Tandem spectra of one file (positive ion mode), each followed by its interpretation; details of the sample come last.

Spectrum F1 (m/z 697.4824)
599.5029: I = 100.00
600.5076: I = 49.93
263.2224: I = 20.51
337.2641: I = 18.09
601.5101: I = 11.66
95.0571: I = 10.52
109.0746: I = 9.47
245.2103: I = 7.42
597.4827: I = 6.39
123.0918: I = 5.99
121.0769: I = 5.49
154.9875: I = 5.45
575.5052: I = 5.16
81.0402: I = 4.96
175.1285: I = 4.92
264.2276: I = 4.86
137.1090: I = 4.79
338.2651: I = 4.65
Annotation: C39H70O8P+; most likely C39H69O8P as [M+H]+. No structure assigned. Class: Glycerophospholipids. (p = 0.94). Retention 552 s.
Fragment ions: 245.2103: C14H29O3+ | 263.2224: C14H31O4+ | 575.5052: C37H67O4+ | 599.5029: C39H67O4+ (H3PO4 lost)

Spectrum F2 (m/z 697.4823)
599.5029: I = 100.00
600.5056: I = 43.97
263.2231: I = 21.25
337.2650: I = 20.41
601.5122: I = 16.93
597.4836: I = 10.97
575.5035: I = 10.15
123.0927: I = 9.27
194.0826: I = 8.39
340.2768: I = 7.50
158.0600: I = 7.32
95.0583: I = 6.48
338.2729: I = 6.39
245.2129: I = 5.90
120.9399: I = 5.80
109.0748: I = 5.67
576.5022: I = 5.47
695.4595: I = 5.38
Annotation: C39H70O8P+; most likely C39H69O8P as [M+H]+. No structure assigned. Class: Glycerophospholipids. (p = 0.92). Retention 543 s.
Fragment ions: 263.2231: C14H31O4+ | 575.5035: C37H67O4+ | 599.5029: C39H67O4+ (H3PO4 lost)

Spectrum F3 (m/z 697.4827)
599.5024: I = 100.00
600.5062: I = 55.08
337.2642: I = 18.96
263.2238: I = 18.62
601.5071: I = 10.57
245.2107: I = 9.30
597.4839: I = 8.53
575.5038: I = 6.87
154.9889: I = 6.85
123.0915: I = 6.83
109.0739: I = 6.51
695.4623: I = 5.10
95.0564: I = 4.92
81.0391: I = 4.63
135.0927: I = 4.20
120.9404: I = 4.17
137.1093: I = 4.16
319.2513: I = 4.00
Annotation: C39H70O8P+; most likely C39H69O8P as [M+H]+. No structure assigned. Class: Glycerophospholipids. (p = 0.94). Retention 503 s.
Fragment ions: 154.9889: C6H4O3P+ | 245.2107: C14H29O3+ | 575.5038: C37H67O4+ | 599.5024: C39H67O4+ (H3PO4 lost)

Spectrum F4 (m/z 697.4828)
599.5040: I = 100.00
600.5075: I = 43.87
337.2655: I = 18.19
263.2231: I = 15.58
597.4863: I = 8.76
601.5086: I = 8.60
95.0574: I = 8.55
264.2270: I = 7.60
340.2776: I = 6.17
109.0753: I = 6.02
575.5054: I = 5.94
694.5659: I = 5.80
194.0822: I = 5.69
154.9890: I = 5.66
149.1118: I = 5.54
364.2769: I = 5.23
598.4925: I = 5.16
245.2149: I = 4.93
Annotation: C39H70O8P+; most likely C39H69O8P as [M+H]+. No structure assigned. Class: Glycerophospholipids. (p = 0.93). Retention 544 s.
Fragment ions: 154.9890: C6H4O3P+ | 263.2231: C14H31O4+ | 575.5054: C37H67O4+ | 597.4863: C39H65O4+ (H5O4P lost) | 599.5040: C39H67O4+ (H3PO4 lost)

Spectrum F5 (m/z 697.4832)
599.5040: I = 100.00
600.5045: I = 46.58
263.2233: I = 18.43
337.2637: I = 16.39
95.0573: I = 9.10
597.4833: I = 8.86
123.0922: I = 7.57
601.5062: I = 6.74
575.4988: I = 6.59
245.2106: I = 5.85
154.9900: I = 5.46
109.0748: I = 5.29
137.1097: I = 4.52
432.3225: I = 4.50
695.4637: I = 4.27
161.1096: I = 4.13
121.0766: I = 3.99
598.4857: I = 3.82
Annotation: C39H70O8P+; most likely C39H69O8P as [M+H]+. No structure assigned. (p = 0.93). Retention 509 s.
Fragment ions: 154.9900: C6H4O3P+ | 245.2106: C14H29O3+ | 599.5040: C39H67O4+ (H3PO4 lost)

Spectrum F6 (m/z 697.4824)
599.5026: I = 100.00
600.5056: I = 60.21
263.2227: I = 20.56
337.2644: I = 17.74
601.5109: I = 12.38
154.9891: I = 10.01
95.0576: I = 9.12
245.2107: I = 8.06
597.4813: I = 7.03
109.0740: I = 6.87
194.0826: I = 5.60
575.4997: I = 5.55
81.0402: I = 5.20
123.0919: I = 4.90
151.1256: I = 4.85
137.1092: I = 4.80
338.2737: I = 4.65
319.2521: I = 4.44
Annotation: C39H70O8P+; most likely C39H69O8P as [M+H]+. No structure assigned. Class: Glycerophospholipids. (p = 0.94). Retention 547 s.
Fragment ions: 154.9891: C6H4O3P+ | 245.2107: C14H29O3+ | 263.2227: C14H31O4+ | 599.5026: C39H67O4+ (H3PO4 lost)

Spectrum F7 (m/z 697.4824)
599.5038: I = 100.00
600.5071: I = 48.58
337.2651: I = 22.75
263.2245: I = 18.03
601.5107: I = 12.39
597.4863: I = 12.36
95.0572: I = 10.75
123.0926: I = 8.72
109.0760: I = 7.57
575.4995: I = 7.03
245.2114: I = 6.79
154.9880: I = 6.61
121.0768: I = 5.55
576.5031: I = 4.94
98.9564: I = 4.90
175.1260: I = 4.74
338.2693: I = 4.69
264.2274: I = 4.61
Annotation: C39H70O8P+; most likely C39H69O8P as [M+H]+. No structure assigned. (p = 0.93). Retention 546 s.
Fragment ions: 245.2114: C14H29O3+ | 597.4863: C39H65O4+ (H5O4P lost) | 599.5038: C39H67O4+ (H3PO4 lost)

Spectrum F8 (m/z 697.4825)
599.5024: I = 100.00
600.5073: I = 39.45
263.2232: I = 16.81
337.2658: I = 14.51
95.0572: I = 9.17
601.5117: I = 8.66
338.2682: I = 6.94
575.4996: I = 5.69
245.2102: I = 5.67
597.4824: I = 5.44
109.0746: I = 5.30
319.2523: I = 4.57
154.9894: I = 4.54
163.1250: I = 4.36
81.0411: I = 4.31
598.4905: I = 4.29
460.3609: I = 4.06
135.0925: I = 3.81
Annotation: C39H70O8P+; most likely C39H69O8P as [M+H]+. No structure assigned. (p = 0.93). Retention 510 s.
Fragment ions: 154.9894: C6H4O3P+ | 245.2102: C14H29O3+ | 599.5024: C39H67O4+ (H3PO4 lost)

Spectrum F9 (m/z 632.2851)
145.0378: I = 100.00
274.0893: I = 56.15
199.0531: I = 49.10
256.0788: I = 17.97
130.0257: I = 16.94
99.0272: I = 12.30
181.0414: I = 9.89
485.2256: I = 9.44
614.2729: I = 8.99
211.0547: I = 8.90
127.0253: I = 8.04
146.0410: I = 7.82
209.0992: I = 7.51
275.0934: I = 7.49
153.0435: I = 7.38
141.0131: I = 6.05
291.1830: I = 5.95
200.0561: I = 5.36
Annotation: Formula only (level 4): C30H36F3N7O5, [M+H]+. Retention 201 s.
Fragment ions: 614.2729: C30H35F3N7O4+ (H2O lost)

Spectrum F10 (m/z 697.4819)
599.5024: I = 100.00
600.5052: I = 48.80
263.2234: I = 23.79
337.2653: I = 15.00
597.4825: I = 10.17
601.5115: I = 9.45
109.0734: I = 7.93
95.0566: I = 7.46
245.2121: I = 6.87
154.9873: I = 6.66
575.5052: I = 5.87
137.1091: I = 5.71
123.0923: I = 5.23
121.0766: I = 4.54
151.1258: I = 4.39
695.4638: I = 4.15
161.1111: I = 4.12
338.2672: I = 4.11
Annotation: C39H70O8P+; most likely C39H69O8P as [M+H]+. No structure assigned. Class: Glycerophospholipids. (p = 0.94). Retention 505 s.
Fragment ions: 245.2121: C14H29O3+ | 575.5052: C37H67O4+ | 599.5024: C39H67O4+ (H3PO4 lost)

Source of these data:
Organism or sample type: Craterellus tubaeformis
Mass spectrometer: impact HD
Study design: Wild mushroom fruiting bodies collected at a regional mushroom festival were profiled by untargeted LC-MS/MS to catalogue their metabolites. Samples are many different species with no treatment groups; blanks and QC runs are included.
Sample metadata: extract: methanol; setting: wild collected, mushroom festival, rural; material: mushroom fruiting body tissue
Study: Mount Pisgah Mushrooms 2019 Samples
Keywords: Mushrooms, Mount Pisgah
Repository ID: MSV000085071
